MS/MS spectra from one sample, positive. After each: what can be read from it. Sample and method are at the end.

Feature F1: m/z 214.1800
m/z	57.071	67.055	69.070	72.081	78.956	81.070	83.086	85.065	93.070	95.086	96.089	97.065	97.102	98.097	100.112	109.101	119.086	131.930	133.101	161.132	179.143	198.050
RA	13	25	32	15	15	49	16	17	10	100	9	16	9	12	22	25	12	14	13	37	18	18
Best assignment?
Composition C12H24NO2+; not identified further. Observed at 224 s.
Peak assignments: 57.071 = C4H9+ | 67.055 = C5H7+ | 69.070 = C5H9+ | 81.070 = C6H9+ | 83.086 = C6H11+ | 85.065 = C5H9O+ | 93.070 = C7H9+ | 95.086 = C7H11+ | 97.065 = C6H9O+ | 97.102 = C7H13+ | 109.101 = C8H13+ | 119.086 = C9H11+ | 133.101 = C10H13+ | 161.132 = C12H17+ | 179.143 = C12H19O+

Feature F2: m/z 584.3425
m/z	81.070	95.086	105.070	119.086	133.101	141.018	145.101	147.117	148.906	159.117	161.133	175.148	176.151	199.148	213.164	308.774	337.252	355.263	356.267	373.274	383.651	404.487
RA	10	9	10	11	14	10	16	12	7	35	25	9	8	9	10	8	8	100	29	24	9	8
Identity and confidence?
Likely formula C30H46O10 ([M+NH4]+, ion C30H50NO10+). Likely class: Steroids and steroid derivatives. Observed at 232 s.
Peak assignments: 81.070 = C6H9+ | 95.086 = C7H11+ | 105.070 = C8H9+ | 119.086 = C9H11+ | 133.101 = C10H13+ | 141.018 = C6H5O4+ | 145.101 = C11H13+ | 147.117 = C11H15+ | 159.117 = C12H15+ | 161.133 = C12H17+ | 175.148 = C13H19+ | 199.148 = C15H19+ | 213.164 = C16H21+ | 355.263 = C24H35O2+ | 373.274 = C24H37O3+

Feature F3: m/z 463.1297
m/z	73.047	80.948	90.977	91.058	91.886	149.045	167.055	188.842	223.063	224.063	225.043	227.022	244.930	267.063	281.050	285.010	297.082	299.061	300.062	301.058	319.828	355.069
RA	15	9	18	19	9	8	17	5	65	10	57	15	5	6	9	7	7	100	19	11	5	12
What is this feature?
Composition C23H22F3N2O3S+; not identified further. Observed at 379 s.
Peak assignments: 91.058 = C4H11S+ | 267.063 = C14H10F3O2+ | 297.082 = C20H10FN2+ | 299.061 = C16H13NO3S+• | 301.058 = C16H8F3N2O+ | 355.069 = C19H10F3N2O2+

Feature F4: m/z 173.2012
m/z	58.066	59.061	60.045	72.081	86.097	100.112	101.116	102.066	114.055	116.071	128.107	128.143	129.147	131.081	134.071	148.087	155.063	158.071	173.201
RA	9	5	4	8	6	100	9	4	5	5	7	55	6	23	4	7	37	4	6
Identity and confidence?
Likely formula C10H24N2 ([M+H]+, ion C10H25N2+). Likely class: Organonitrogen compounds. Observed at 496 s.
Peak assignments: 58.066 = C3H8N+ | 59.061 = C2H7N2+ | 72.081 = C4H10N+ | 86.097 = C5H12N+ | 100.112 = C6H14N+ | 128.143 = C8H18N+ | 173.201 = C10H25N2+ precursor

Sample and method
Organism or sample type: Homo sapiens
Instrument: Q Exactive
Sample metadata: material: blood plasma
Dataset: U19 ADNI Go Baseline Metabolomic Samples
Tags: plasma
